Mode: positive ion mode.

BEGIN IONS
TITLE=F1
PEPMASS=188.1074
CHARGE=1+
80.0319 111
91.0542 444 C7H7+ (C5H7NO lost)
92.0572 137
105.0699 999 C8H9+ (C4H5NO lost)
105.9628 119
131.0862 280 C10H11+ (C2H3NO lost)
133.1016 174 C10H13+ (C2HNO lost)
134.0968 171 C9H12N+ (C3H2O lost)
146.0964 133 C10H12N+ (C2H2O lost)
147.0558 173
148.0757 376 C9H10NO+ (C3H4 lost)
163.1229 193
END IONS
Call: The ion is C12H14NO+. Confidence 0.98. RT 216 s.

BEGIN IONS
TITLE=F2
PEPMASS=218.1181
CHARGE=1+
91.0545 60 C7H7+
123.0805 74 C8H11O+ (C5H5NO lost)
131.0495 102 C9H7O+ (C4H9NO lost)
158.0969 113 C11H12N+ (C2H4O2 lost)
159.0804 74 C11H11O+ (C2H5NO lost)
165.0913 41 C10H13O2+ (C3H3N lost)
172.1122 49 C12H14N+ (CH2O2 lost)
174.1282 44 C12H16N+ (CO2 lost)
176.1069 52 C11H14NO+ (C2H2O lost)
183.1022 55
186.0919 999 C12H12NO+ (CH4O lost)
187.0962 51
200.1076 90 C13H14NO+ (H2O lost)
218.1170 133 precursor
END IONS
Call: The ion is C13H16NO2+. Confidence 1.00. RT 215 s.

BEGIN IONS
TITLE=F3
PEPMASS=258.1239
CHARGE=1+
97.0651 41 C6H9O+
111.0808 72 C7H11O+
113.0600 86 C6H9O2+
120.0812 48 C8H10N+
123.0810 69 C8H11O+
158.0968 140 C11H12N+
172.1123 73 C12H14N+ (C2H2N2O2 lost)
201.1030 102 C12H13N2O+ (C2H3NO lost)
212.1074 45
213.1027 579 C13H13N2O+ (CH3NO lost)
214.1244 61
223.1337 54
241.0984 70 C14H13N2O2+ (NH3 lost)
258.1250 999 precursor
END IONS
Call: C14H16N3O2+; most likely C14H15N3O2 as [M+H]+. No structure assigned. Confidence 0.84. RT 215 s.

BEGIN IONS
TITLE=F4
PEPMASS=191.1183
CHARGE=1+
73.0285 43
91.0542 66 C7H7+
94.0652 31 C6H8N+ (C5H7NO lost)
96.0808 56 C6H10N+ (C5H5NO lost)
98.0596 32 C5H8NO+ (C6H7N lost)
105.0700 194 C8H9+ (C3H6N2O lost)
128.0193 31
131.0854 39 C10H11+ (CH4N2O lost)
146.0959 39 C10H12N+ (CH3NO lost)
148.0753 98 C9H10NO+ (C2H5N lost)
159.0804 34
163.1221 100
174.0909 67 C11H12NO+ (NH3 lost)
191.1175 999 precursor
END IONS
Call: The ion is C11H15N2O+. Confidence 0.92. RT 216 s.

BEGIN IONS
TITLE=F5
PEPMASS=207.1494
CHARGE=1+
70.0656 44 C4H8N+
84.9597 102
111.0442 53
114.0916 381 C6H12NO+ (C6H7N lost)
125.9867 45
133.1012 67 C10H13+ (C2H6N2O lost)
134.0969 41 C9H12N+ (C3H7NO lost)
140.1074 60 C8H14NO+ (C4H5N lost)
148.1124 34 C10H14N+ (C2H5NO lost)
149.0960 32 C10H13O+ (C2H6N2 lost)
151.0867 32 C8H11N2O+ (C4H8 lost)
179.1546 39 C11H19N2+ (CO lost)
190.1230 33 C12H16NO+ (NH3 lost)
207.1496 999 precursor
END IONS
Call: The ion is C12H19N2O+. Confidence 0.97. RT 216 s.

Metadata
Organism: Homo sapiens
Acquired on: Q Exactive
Treatment: hydrogen peroxide bleaching
Method: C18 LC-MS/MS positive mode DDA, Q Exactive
Material: tooth crown (enamel and dentin)
Study: phase 3 300 human teeth samples
